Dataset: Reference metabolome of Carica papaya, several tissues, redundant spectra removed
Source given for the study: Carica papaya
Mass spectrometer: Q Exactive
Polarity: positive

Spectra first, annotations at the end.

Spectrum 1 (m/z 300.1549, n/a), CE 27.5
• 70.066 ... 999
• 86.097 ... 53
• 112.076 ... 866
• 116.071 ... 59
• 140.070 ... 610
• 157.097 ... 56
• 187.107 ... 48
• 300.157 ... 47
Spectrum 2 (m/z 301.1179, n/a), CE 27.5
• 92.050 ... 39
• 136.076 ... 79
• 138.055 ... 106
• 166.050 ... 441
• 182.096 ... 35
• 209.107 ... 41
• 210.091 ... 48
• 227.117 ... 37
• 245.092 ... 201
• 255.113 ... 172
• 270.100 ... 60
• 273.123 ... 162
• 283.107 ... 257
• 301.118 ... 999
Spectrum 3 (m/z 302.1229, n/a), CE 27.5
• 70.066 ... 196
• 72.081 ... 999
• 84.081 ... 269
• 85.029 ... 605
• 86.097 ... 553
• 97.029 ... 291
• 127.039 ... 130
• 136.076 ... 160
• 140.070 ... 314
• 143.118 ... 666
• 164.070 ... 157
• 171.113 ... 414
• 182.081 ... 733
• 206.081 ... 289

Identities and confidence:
1 (300.1549): Likely formula C13H21N3O5 ([M+H]+, ion C13H22N3O5+). Likely class: Carboxylic acids and derivatives.
Peak assignments: 70.066 C4H8N+; 86.097 C5H12N+; 112.076 C6H10NO+; 116.071 C5H10NO2+; 140.070 C7H10NO2+; 157.097 C7H13N2O2+; 187.107 C8H15N2O3+; 300.157 precursor
Possible structures for C13H21N3O5 [M+H]+ (probability): 20% COC(=O)C(CCC(N)=O)NC(=O)C1CCCN1C(C)=O (in silico); 80% none of these
2 (301.1179): Likely formula C16H16N2O4 ([M+H]+, ion C16H17N2O4+).
Peak assignments: 92.050 C6H6N+; 136.076 C8H10NO+; 138.055 C7H8NO2+; 166.050 C8H8NO3+; 182.096 C13H12N+; 209.107 C14H13N2+ (loss of C2H4O4); 210.091 C14H12NO+ (loss of C2H5NO3); 227.117 C14H15N2O+ (loss of C2H2O3); 245.092 C13H13N2O3+ (loss of C3H4O); 255.113 C15H15N2O2+ (loss of CH2O2); 270.100 C15H14N2O3+•; 273.123 C15H17N2O3+ (loss of CO); 283.107 C16H15N2O3+ (loss of H2O); 301.118 precursor
3 (302.1229): Likely formula C13H19NO7 ([M+H]+, ion C13H20NO7+).
Peak assignments: 70.066 C4H8N+; 72.081 C4H10N+; 84.081 C5H10N+; 85.029 C4H5O2+; 86.097 C5H12N+; 97.029 C5H5O2+; 127.039 C6H7O3+; 136.076 C8H10NO+; 140.070 C7H10NO2+; 164.070 C9H10NO2+; 182.081 C9H12NO3+; 206.081 C11H12NO3+ (loss of C2H8O4)
Possible structures for C13H19NO7 [M+H]+ (probability): 26% CCC1=C(C)C(=O)N(C2OC(CO)C(O)C(O)C2O)C1=O; 74% none of these
